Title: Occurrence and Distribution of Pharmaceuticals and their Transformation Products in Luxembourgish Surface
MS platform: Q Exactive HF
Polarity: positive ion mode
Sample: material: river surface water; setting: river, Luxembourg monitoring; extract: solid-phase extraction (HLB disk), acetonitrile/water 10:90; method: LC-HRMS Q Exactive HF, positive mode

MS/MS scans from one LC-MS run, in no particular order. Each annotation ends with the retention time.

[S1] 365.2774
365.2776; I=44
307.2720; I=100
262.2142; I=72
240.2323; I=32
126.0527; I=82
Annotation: [M+Na]+ of C19H38N2O3: Lauramidopropyl betaine, CCCCCCCCCCCC(=O)NCCC[N+](C)(C)CC(=O)[O-], or an isomer much like it. Likely class: Carboxylic acids and derivatives. Confidence 0.94. It comes off at 1136 s.
Peaks: 126.0527: C4H9NNaO2+; 240.2323: C15H30NO+; 262.2142: C15H29NNaO+; 307.2720: C17H36N2NaO+; 365.2776: C19H38N2NaO3+ (precursor)
Chance of each structure for C19H38N2O3 [M+Na]+: Lauramidopropyl betaine, CCCCCCCCCCCC(=O)NCCC[N+](C)(C)CC(=O)[O-] (94%); none of these (6%)

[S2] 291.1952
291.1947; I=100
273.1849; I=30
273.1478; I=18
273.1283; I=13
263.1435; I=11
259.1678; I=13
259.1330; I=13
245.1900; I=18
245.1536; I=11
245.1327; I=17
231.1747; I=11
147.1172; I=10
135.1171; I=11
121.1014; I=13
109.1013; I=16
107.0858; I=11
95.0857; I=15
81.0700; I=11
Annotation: Composition C18H27O3+; not identified further. Confidence 1.00. It comes off at 1089 s.
Peaks: 81.0700: C6H9+; 95.0857: C7H11+; 107.0858: C8H11+; 109.1013: C8H13+; 121.1014: C9H13+; 135.1171: C10H15+; 147.1172: C11H15+; 231.1747: C16H23O+; 245.1536: C16H21O2+; 245.1900: C17H25O+; 273.1849: C18H25O2+; 291.1947: C18H27O3+ (precursor)

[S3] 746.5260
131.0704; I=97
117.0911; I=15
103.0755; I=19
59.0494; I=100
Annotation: Likely formula C36H72O14 ([M+NH4]+, ion C36H76NO14+). Confidence 0.94. It comes off at 1136 s.
Peaks: 59.0494: C3H7O+; 103.0755: C5H11O2+; 117.0911: C6H13O2+; 131.0704: C6H11O3+
Chance of each structure for C36H72O14 [M+NH4]+: CC(O)COC(C)COC(C)COC(C)COC(C)COC(C)COC(C)COC(C)COC(C)COC(C)COC(C)COCCC(=O)O (16%); none of these (84%)

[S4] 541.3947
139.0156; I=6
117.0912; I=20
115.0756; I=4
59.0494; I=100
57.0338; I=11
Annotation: PPG (9), C27H56O10, [M+H]+, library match (level 2). SMILES CC(O)COC(C)COC(C)COC(C)COC(C)COC(C)COC(C)COC(C)COC(C)CO. It comes off at 1085 s.
Peaks: 57.0338: C3H5O+; 59.0494: C3H7O+; 115.0756: C6H11O2+; 117.0912: C6H13O2+

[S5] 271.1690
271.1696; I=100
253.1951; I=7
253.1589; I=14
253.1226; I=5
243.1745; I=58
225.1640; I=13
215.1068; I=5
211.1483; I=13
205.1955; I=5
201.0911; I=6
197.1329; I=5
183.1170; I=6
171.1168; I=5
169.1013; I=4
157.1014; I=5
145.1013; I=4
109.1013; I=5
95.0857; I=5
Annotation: Composition C18H23O2+; not identified further. Confidence 0.99. It comes off at 1105 s.
Peaks: 95.0857: C7H11+; 109.1013: C8H13+; 145.1013: C11H13+; 157.1014: C12H13+; 169.1013: C13H13+; 171.1168: C13H15+; 183.1170: C14H15+; 197.1329: C15H17+; 201.0911: C13H13O2+; 211.1483: C16H19+; 215.1068: C14H15O2+; 225.1640: C17H21+; 243.1745: C17H23O+; 253.1589: C18H21O+; 271.1696: C18H23O2+ (precursor)

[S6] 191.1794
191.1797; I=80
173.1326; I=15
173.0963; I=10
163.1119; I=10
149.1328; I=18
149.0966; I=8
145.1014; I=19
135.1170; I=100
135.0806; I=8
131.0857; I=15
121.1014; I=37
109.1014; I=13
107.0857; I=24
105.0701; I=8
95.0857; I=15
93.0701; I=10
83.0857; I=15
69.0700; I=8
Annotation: Composition C14H23+; not identified further. Confidence 1.00. It comes off at 1108 s.
Peaks: 69.0700: C5H9+; 83.0857: C6H11+; 93.0701: C7H9+; 95.0857: C7H11+; 105.0701: C8H9+; 107.0857: C8H11+; 109.1014: C8H13+; 121.1014: C9H13+; 135.1170: C10H15+; 149.1328: C11H17+; 191.1797: C14H23+ (precursor)

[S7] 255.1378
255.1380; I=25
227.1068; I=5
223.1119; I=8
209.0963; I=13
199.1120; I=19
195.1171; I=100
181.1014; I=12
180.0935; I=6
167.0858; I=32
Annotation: Composition C17H19O2+; not identified further. Confidence 0.99. It comes off at 1124 s.
Peaks: 167.0858: C13H11+; 181.1014: C14H13+; 195.1171: C15H15+; 199.1120: C14H15O+; 209.0963: C15H13O+; 223.1119: C16H15O+; 227.1068: C15H15O2+; 255.1380: C17H19O2+ (precursor)

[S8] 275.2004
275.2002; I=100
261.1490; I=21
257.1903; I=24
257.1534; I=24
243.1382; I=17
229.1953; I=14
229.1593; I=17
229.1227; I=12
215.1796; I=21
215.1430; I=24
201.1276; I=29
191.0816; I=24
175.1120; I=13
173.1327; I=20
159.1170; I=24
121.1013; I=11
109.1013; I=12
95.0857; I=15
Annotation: Composition C18H27O2+; not identified further. Confidence 1.00. It comes off at 1092 s.
Peaks: 95.0857: C7H11+; 109.1013: C8H13+; 121.1013: C9H13+; 159.1170: C12H15+; 173.1327: C13H17+; 175.1120: C12H15O+; 201.1276: C14H17O+; 215.1430: C15H19O+; 215.1796: C16H23+; 229.1593: C16H21O+; 229.1953: C17H25+; 257.1903: C18H25O+; 275.2002: C18H27O2+ (precursor)

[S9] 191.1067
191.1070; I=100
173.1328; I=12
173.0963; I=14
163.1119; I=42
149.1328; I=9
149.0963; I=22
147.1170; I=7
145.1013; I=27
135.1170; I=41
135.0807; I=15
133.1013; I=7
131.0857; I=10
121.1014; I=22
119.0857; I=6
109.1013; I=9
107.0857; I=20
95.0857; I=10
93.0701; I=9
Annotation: Composition C12H15O2+; not identified further. Confidence 1.00. It comes off at 1095 s.
Peaks: 93.0701: C7H9+; 95.0857: C7H11+; 107.0857: C8H11+; 109.1013: C8H13+; 119.0857: C9H11+; 121.1014: C9H13+; 131.0857: C10H11+; 133.1013: C10H13+; 135.0807: C9H11O+; 135.1170: C10H15+; 145.1013: C11H13+; 147.1170: C11H15+; 149.0963: C10H13O+; 163.1119: C11H15O+; 173.0963: C12H13O+; 191.1070: C12H15O2+ (precursor)

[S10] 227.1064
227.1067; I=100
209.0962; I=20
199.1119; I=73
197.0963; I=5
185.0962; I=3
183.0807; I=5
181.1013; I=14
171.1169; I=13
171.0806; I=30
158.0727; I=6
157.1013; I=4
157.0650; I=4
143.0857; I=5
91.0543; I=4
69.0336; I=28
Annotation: Composition C15H15O2+; not identified further. Confidence 1.00. It comes off at 1123 s.
Peaks: 69.0336: C4H5O+; 91.0543: C7H7+; 143.0857: C11H11+; 157.0650: C11H9O+; 157.1013: C12H13+; 171.0806: C12H11O+; 171.1169: C13H15+; 181.1013: C14H13+; 183.0807: C13H11O+; 185.0962: C13H13O+; 197.0963: C14H13O+; 199.1119: C14H15O+; 209.0962: C15H13O+; 227.1067: C15H15O2+ (precursor)

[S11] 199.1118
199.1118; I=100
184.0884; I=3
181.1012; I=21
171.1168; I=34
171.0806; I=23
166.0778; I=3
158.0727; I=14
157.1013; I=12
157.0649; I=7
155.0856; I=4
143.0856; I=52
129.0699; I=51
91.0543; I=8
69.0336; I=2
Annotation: Composition C14H15O+; not identified further. Confidence 1.00. It comes off at 1125 s.
Peaks: 69.0336: C4H5O+; 91.0543: C7H7+; 129.0699: C10H9+; 143.0856: C11H11+; 155.0856: C12H11+; 157.0649: C11H9O+; 157.1013: C12H13+; 158.0727: C11H10O+•; 171.0806: C12H11O+; 171.1168: C13H15+; 181.1012: C14H13+; 199.1118: C14H15O+ (precursor)

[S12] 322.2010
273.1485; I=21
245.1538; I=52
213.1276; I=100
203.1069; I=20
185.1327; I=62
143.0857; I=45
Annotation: Composition C18H28NO4+; not identified further. Confidence 1.00. It comes off at 1111 s.
Peaks: 143.0857: C11H11+; 185.1327: C14H17+; 203.1069: C13H15O2+; 213.1276: C15H17O+; 245.1538: C16H21O2+; 273.1485: C17H21O3+

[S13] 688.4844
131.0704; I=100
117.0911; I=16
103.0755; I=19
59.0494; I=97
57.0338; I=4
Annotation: Likely formula C33H66O13 ([M+NH4]+, ion C33H70NO13+). Likely class: Organooxygen compounds. Confidence 0.96. It comes off at 1118 s.
Peaks: 57.0338: C3H5O+; 59.0494: C3H7O+; 103.0755: C5H11O2+; 117.0911: C6H13O2+; 131.0704: C6H11O3+
Chance of each structure for C33H66O13 [M+NH4]+: CC(O)COC(C)COC(C)COC(C)COC(C)COC(C)COC(C)COC(C)COC(C)COC(C)COC(C)C(=O)O (in silico) (10%); CC(O)COC(C)COC(C)COC(C)COC(C)COC(C)COC(C)COC(C)COC(C)COC(C)COCCC(=O)O (8%); none of these (82%)

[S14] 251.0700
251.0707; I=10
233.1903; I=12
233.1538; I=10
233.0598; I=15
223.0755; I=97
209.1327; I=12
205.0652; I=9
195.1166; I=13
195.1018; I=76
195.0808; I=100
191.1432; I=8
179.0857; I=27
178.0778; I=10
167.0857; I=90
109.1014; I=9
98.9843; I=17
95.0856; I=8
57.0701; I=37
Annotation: Composition C16H11O3+; not identified further. Confidence 0.99. It comes off at 1100 s.
Peaks: 167.0857: C13H11+; 179.0857: C14H11+; 195.0808: C14H11O+; 205.0652: C15H9O+; 223.0755: C15H11O2+; 233.0598: C16H9O2+; 251.0707: C16H11O3+ (precursor)

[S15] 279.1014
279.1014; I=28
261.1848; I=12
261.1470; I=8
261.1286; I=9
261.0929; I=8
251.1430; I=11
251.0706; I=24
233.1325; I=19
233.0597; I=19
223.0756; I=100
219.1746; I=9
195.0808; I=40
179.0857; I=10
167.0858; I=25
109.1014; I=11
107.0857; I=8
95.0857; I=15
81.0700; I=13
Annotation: Composition C18H15O3+; not identified further. Confidence 0.99. It comes off at 1097 s.
Peaks: 81.0700: C6H9+; 167.0858: C13H11+; 179.0857: C14H11+; 195.0808: C14H11O+; 223.0756: C15H11O2+; 233.0597: C16H9O2+; 251.0706: C16H11O3+; 279.1014: C18H15O3+ (precursor)

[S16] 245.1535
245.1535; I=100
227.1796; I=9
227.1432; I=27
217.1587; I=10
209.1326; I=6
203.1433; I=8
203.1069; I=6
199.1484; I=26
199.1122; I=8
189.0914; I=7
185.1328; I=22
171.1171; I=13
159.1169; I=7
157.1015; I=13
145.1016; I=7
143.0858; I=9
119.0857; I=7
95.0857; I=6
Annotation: Composition C16H21O2+; not identified further. Confidence 1.00. It comes off at 1089 s.
Peaks: 95.0857: C7H11+; 119.0857: C9H11+; 143.0858: C11H11+; 145.1016: C11H13+; 157.1015: C12H13+; 159.1169: C12H15+; 171.1171: C13H15+; 185.1328: C14H17+; 189.0914: C12H13O2+; 199.1122: C14H15O+; 199.1484: C15H19+; 203.1069: C13H15O2+; 203.1433: C14H19O+; 209.1326: C16H17+; 217.1587: C15H21O+; 227.1432: C16H19O+; 245.1535: C16H21O2+ (precursor)

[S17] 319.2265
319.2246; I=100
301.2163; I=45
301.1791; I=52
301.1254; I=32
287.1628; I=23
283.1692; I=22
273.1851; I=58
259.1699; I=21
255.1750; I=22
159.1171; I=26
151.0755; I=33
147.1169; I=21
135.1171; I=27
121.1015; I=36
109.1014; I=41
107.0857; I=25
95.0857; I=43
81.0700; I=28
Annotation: Composition C20H31O3+; not identified further. Confidence 1.00. It comes off at 1085 s.
Peaks: 81.0700: C6H9+; 95.0857: C7H11+; 107.0857: C8H11+; 109.1014: C8H13+; 121.1015: C9H13+; 135.1171: C10H15+; 147.1169: C11H15+; 151.0755: C9H11O2+; 159.1171: C12H15+; 255.1750: C18H23O+; 259.1699: C17H23O2+; 273.1851: C18H25O2+; 301.2163: C20H29O2+; 319.2246: C20H31O3+ (precursor)
Chance of each structure: Steviol, C=C1CC23CCC4C(C)(C(=O)O)CCCC4(C)C2CCC1(O)C3 as [M+H]+ (16%); Pterokaurene L3, C=C1CC23CCC4C(C)(C(=O)O)CCCC4(C)C2(O)CCC1C3 as [M+H]+ (7%); 7alpha-Hydroxykaur-16-en-19-oic acid, C=C1CC23CC1CCC2C1(C)CCCC(C)(C(=O)O)C1CC3O as [M+H]+ (6%); C=C1CCC2C(C)(C(=O)O)CCCC2(C)C1CCC(=CCO)CO as [M+H-H2O]+ (4%); none of these (67%)

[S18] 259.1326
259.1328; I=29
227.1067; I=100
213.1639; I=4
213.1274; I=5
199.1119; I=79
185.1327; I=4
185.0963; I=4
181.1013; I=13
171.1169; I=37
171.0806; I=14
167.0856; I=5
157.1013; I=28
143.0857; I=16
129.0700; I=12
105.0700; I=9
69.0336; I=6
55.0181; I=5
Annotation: Composition C16H19O3+; not identified further. Confidence 1.00. It comes off at 1126 s.
Peaks: 55.0181: C3H3O+; 69.0336: C4H5O+; 105.0700: C8H9+; 129.0700: C10H9+; 143.0857: C11H11+; 157.1013: C12H13+; 167.0856: C13H11+; 171.0806: C12H11O+; 171.1169: C13H15+; 181.1013: C14H13+; 185.0963: C13H13O+; 185.1327: C14H17+; 199.1119: C14H15O+; 213.1274: C15H17O+; 227.1067: C15H15O2+; 259.1328: C16H19O3+ (precursor)

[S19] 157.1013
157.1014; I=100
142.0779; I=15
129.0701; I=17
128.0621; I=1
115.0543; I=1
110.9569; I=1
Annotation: Composition C12H13+; not identified further. Confidence 1.00. It comes off at 1135 s.
Peaks: 115.0543: C9H7+; 129.0701: C10H9+; 142.0779: C11H10+•; 157.1014: C12H13+ (precursor)

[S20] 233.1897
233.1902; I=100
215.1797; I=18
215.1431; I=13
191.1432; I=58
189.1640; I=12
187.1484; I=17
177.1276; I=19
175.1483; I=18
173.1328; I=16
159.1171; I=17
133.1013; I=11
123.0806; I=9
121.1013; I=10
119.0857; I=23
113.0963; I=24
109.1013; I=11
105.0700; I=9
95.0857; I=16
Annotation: Composition C16H25O+; not identified further. Confidence 1.00. It comes off at 1124 s.
Peaks: 95.0857: C7H11+; 105.0700: C8H9+; 109.1013: C8H13+; 113.0963: C7H13O+; 119.0857: C9H11+; 121.1013: C9H13+; 123.0806: C8H11O+; 133.1013: C10H13+; 159.1171: C12H15+; 173.1328: C13H17+; 175.1483: C13H19+; 177.1276: C12H17O+; 187.1484: C14H19+; 189.1640: C14H21+; 191.1432: C13H19O+; 215.1797: C16H23+; 233.1902: C16H25O+ (precursor)

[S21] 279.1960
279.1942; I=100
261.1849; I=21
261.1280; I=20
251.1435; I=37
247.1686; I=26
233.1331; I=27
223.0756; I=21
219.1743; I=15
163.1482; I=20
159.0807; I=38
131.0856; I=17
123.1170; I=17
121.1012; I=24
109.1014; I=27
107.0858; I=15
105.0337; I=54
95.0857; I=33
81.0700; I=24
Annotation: Composition C17H27O3+; not identified further. Confidence 0.99. It comes off at 1137 s.
Peaks: 81.0700: C6H9+; 95.0857: C7H11+; 105.0337: C7H5O+; 107.0858: C8H11+; 109.1014: C8H13+; 121.1012: C9H13+; 123.1170: C9H15+; 131.0856: C10H11+; 163.1482: C12H19+; 219.1743: C15H23O+; 247.1686: C16H23O2+; 261.1849: C17H25O2+; 279.1942: C17H27O3+ (precursor)
Chance of each structure for C17H26O3 [M+H]+: C=CC(C)=CCC=C(C)CCC=C(CO)COC(C)=O (7%); CC(=O)OCC=C(C)CCC=C(C)CCC=C(C)C=O (4%); none of these (89%)

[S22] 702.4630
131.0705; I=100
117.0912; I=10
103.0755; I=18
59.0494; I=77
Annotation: Likely formula C33H64O14 ([M+NH4]+, ion C33H68NO14+). Likely class: Carboxylic acids and derivatives. Confidence 0.91. It comes off at 1110 s.
Peaks: 59.0494: C3H7O+; 103.0755: C5H11O2+; 117.0912: C6H13O2+; 131.0705: C6H11O3+

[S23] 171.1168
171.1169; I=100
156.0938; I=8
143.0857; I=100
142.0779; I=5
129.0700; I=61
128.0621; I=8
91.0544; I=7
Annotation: Composition C13H15+; not identified further. Confidence 0.99. It comes off at 1122 s.
Peaks: 91.0544: C7H7+; 129.0700: C10H9+; 143.0857: C11H11+; 171.1169: C13H15+ (precursor)

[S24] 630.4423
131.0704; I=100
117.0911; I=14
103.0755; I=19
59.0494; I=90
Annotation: Likely formula C30H60O12 ([M+NH4]+, ion C30H64NO12+). Confidence 0.96. It comes off at 1105 s.
Peaks: 59.0494: C3H7O+; 103.0755: C5H11O2+; 117.0911: C6H13O2+; 131.0704: C6H11O3+
Chance of each structure for C30H60O12 [M+NH4]+: CC(O)COC(C)COC(C)COC(C)COC(C)COC(C)COC(C)COC(C)COC(C)COC(C)C(=O)O (in silico) (11%); CC(O)COC(C)COC(C)COC(C)COC(C)COC(C)COC(C)COC(C)COC(C)COCCC(=O)O (4%); none of these (85%)

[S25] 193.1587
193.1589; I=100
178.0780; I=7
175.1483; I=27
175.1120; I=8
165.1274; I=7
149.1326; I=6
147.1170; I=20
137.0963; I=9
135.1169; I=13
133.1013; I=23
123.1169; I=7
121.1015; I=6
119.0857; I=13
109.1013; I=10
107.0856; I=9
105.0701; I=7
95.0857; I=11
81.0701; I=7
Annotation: Composition C13H21O+; not identified further. Confidence 1.00. It comes off at 1094 s.
Peaks: 81.0701: C6H9+; 95.0857: C7H11+; 105.0701: C8H9+; 107.0856: C8H11+; 109.1013: C8H13+; 119.0857: C9H11+; 121.1015: C9H13+; 123.1169: C9H15+; 133.1013: C10H13+; 135.1169: C10H15+; 137.0963: C9H13O+; 147.1170: C11H15+; 149.1326: C11H17+; 165.1274: C11H17O+; 175.1483: C13H19+; 193.1589: C13H21O+ (precursor)
